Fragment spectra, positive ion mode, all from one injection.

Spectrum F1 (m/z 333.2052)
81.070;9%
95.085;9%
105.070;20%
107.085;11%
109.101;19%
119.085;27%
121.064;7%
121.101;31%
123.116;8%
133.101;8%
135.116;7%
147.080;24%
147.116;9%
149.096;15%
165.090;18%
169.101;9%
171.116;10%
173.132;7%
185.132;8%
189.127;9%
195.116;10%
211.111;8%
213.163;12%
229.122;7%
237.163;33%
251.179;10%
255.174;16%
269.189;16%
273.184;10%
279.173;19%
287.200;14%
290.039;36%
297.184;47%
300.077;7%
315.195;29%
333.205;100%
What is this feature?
Ion formula C20H29O4+; adduct and structure open. Confidence 1.00. RT 4.8 min.
Fragment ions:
  333.205 precursor
  315.195 C20H27O3+
  297.184 C20H25O2+
  287.200 C19H27O2+
  279.173 C20H23O+
  273.184 C18H25O2+
  269.189 C19H25O+
  255.174 C18H23O+
  251.179 C19H23+
  237.163 C18H21+
  229.122 C15H17O2+
  213.163 C16H21+
  189.127 C13H17O+
  185.132 C14H17+
  173.132 C13H17+
  171.116 C13H15+
  169.101 C13H13+
  165.090 C10H13O2+
  149.096 C10H13O+
  147.116 C11H15+
  147.080 C10H11O+
  135.116 C10H15+
  133.101 C10H13+
  121.064 C8H9O+
  119.085 C9H11+
  109.101 C8H13+
  107.085 C8H11+
  105.070 C8H9+
  95.085 C7H11+
  81.070 C6H9+

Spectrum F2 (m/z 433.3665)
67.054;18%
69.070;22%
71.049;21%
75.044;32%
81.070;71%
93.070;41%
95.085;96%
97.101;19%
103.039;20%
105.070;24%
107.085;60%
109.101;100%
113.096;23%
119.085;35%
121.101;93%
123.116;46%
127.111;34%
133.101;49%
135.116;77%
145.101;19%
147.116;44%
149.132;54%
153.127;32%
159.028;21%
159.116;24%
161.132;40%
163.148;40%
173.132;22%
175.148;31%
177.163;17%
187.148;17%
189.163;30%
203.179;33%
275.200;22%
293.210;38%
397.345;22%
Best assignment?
Ion formula C28H49O3+; adduct and structure open. Confidence 0.98. RT 4.8 min.
Fragment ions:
  397.345 C28H45O+
  293.210 C18H29O3+
  275.200 C18H27O2+
  203.179 C15H23+
  189.163 C14H21+
  187.148 C14H19+
  177.163 C13H21+
  175.148 C13H19+
  173.132 C13H17+
  163.148 C12H19+
  161.132 C12H17+
  159.116 C12H15+
  153.127 C10H17O+
  149.132 C11H17+
  147.116 C11H15+
  145.101 C11H13+
  135.116 C10H15+
  133.101 C10H13+
  127.111 C8H15O+
  119.085 C9H11+
  113.096 C7H13O+
  109.101 C8H13+
  107.085 C8H11+
  105.070 C8H9+
  103.039 C4H7O3+
  97.101 C7H13+
  95.085 C7H11+
  93.070 C7H9+
  81.070 C6H9+
  75.044 C3H7O2+
  71.049 C4H7O+
  69.070 C5H9+
  67.054 C5H7+

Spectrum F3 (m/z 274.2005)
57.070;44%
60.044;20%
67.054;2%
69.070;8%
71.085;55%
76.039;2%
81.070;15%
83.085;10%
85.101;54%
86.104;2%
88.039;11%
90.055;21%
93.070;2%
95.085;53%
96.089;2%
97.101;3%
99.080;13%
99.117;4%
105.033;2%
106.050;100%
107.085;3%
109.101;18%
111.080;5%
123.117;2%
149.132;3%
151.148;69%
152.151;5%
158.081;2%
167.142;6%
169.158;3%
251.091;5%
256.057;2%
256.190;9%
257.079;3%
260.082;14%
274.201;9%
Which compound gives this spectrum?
C14H28NO4+; most likely C14H27NO4 as [M+H]+. No structure assigned. Confidence 0.99. RT 4.8 min.
Fragment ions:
  274.201 precursor
  256.190 C14H26NO3+
  167.142 C11H19O+
  151.148 C11H19+
  111.080 C7H11O+
  109.101 C8H13+
  106.050 C3H8NO3+
  99.117 C7H15+
  99.080 C6H11O+
  95.085 C7H11+
  90.055 C3H8NO2+
  88.039 C3H6NO2+
  85.101 C6H13+
  83.085 C6H11+
  81.070 C6H9+
  71.085 C5H11+
  69.070 C5H9+
  60.044 C2H6NO+
  57.070 C4H9+

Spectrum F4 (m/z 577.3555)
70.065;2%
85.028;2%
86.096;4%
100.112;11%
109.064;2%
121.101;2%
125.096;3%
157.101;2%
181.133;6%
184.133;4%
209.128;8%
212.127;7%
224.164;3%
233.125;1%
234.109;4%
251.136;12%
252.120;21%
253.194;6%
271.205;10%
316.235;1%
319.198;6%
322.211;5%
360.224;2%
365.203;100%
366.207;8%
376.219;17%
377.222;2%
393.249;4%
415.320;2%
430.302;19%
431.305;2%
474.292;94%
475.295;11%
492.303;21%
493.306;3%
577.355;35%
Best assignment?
C28H50N4NaO7+; most likely C28H50N4O7 as [M+Na]+. No structure assigned. Confidence 0.93. RT 4.8 min.
Fragment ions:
  577.355 precursor
  492.303 C24H43N3NaO6+
  474.292 C24H41N3NaO5+
  430.302 C23H41N3NaO3+
  376.219 C18H31N3NaO4+
  322.211 C17H28N3O3+
  319.198 C16H28N2NaO3+
  271.205 C19H27O+
  253.194 C19H25+
  252.120 C11H19NNaO4+
  251.136 C11H20N2NaO3+
  234.109 C11H17NNaO3+
  212.127 C11H18NO3+
  209.128 C11H17N2O2+
  184.133 C10H18NO2+
  181.133 C10H17N2O+
  100.112 C6H14N+
  86.096 C5H12N+

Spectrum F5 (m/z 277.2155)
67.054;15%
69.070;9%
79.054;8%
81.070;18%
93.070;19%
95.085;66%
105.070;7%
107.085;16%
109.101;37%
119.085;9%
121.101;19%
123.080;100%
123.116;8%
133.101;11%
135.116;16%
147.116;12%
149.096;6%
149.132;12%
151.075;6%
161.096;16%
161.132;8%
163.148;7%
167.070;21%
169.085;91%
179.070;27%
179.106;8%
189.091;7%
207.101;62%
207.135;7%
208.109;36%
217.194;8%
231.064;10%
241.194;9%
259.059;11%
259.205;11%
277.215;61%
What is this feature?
Ion formula C18H29O2+; adduct and structure open. Confidence 1.00. RT 4.8 min.
Fragment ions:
  277.215 precursor
  259.205 C18H27O+
  241.194 C18H25+
  217.194 C16H25+
  179.106 C11H15O2+
  163.148 C12H19+
  161.132 C12H17+
  161.096 C11H13O+
  151.075 C9H11O2+
  149.132 C11H17+
  149.096 C10H13O+
  147.116 C11H15+
  135.116 C10H15+
  133.101 C10H13+
  123.080 C8H11O+
  119.085 C9H11+
  109.101 C8H13+
  107.085 C8H11+
  105.070 C8H9+
  95.085 C7H11+
  93.070 C7H9+
  81.070 C6H9+
  79.054 C6H7+
  69.070 C5H9+
  67.054 C5H7+

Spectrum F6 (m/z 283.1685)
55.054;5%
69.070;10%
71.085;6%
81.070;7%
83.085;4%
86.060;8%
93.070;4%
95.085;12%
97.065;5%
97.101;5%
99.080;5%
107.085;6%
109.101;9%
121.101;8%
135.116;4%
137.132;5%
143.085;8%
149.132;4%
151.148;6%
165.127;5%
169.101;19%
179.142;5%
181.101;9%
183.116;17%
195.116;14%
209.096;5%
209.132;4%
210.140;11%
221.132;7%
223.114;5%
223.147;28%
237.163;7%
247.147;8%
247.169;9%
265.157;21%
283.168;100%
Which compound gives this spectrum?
Ion formula C19H23O2+; adduct and structure open. Confidence 0.99. RT 4.8 min.
Fragment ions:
  283.168 precursor
  265.157 C19H21O+
  247.147 C19H19+
  237.163 C18H21+
  223.147 C17H19+
  221.132 C17H17+
  210.140 C16H18+•
  209.132 C16H17+
  209.096 C15H13O+
  195.116 C15H15+
  183.116 C14H15+
  181.101 C14H13+
  179.142 C12H19O+
  169.101 C13H13+
  165.127 C11H17O+
  151.148 C11H19+
  149.132 C11H17+
  143.085 C11H11+
  137.132 C10H17+
  135.116 C10H15+
  109.101 C8H13+
  107.085 C8H11+
  99.080 C6H11O+
  97.101 C7H13+
  97.065 C6H9O+
  95.085 C7H11+
  93.070 C7H9+
  83.085 C6H11+
  81.070 C6H9+
  71.085 C5H11+
  69.070 C5H9+
  55.054 C4H7+

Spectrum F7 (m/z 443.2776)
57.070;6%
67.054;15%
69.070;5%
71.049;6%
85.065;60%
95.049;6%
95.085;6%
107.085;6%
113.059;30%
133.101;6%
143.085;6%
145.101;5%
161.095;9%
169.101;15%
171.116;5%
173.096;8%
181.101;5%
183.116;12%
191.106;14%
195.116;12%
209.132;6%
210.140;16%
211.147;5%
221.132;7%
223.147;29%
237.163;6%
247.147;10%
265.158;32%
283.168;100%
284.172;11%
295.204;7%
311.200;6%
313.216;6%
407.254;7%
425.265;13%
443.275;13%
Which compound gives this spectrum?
Ion formula C27H39O5+; adduct and structure open. Likely class: Steroids and steroid derivatives. Confidence 1.00. RT 4.8 min.
Fragment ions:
  443.275 precursor
  313.216 C21H29O2+
  311.200 C21H27O2+
  283.168 C19H23O2+
  265.158 C19H21O+
  237.163 C18H21+
  223.147 C17H19+
  221.132 C17H17+
  211.147 C16H19+
  210.140 C16H18+•
  209.132 C16H17+
  195.116 C15H15+
  191.106 C12H15O2+
  183.116 C14H15+
  181.101 C14H13+
  173.096 C12H13O+
  171.116 C13H15+
  169.101 C13H13+
  161.095 C11H13O+
  145.101 C11H13+
  143.085 C11H11+
  133.101 C10H13+
  113.059 C6H9O2+
  107.085 C8H11+
  95.085 C7H11+
  95.049 C6H7O+
  85.065 C5H9O+
  71.049 C4H7O+
  69.070 C5H9+
  67.054 C5H7+
  57.070 C4H9+

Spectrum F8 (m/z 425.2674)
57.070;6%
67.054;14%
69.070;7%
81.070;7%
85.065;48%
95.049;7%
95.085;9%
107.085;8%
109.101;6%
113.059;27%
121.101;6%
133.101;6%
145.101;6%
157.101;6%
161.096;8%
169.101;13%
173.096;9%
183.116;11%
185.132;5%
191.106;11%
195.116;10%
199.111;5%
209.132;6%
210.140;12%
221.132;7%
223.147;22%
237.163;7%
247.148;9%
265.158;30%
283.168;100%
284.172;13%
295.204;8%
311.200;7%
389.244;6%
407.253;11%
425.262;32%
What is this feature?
Ion formula C27H37O4+; adduct and structure open. Confidence 1.00. RT 4.8 min.
Fragment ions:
  311.200 C21H27O2+
  295.204 C21H27O+
  283.168 C19H23O2+
  265.158 C19H21O+
  247.148 C19H19+
  237.163 C18H21+
  223.147 C17H19+
  221.132 C17H17+
  210.140 C16H18+•
  209.132 C16H17+
  199.111 C14H15O+
  195.116 C15H15+
  191.106 C12H15O2+
  185.132 C14H17+
  183.116 C14H15+
  173.096 C12H13O+
  169.101 C13H13+
  161.096 C11H13O+
  157.101 C12H13+
  145.101 C11H13+
  133.101 C10H13+
  113.059 C6H9O2+
  109.101 C8H13+
  107.085 C8H11+
  95.085 C7H11+
  95.049 C6H7O+
  85.065 C5H9O+
  81.070 C6H9+
  69.070 C5H9+
  67.054 C5H7+
  57.070 C4H9+

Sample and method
Source: Alternaria
Acquired on: Q Exactive
Preparation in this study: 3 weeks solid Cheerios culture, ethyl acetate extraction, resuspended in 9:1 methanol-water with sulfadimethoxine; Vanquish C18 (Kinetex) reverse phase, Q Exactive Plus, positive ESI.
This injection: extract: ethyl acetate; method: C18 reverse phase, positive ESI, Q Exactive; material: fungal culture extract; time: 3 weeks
Study: Chemical and Genetic Fungal Diversity
Keywords: LCMS, ALTERNARIA
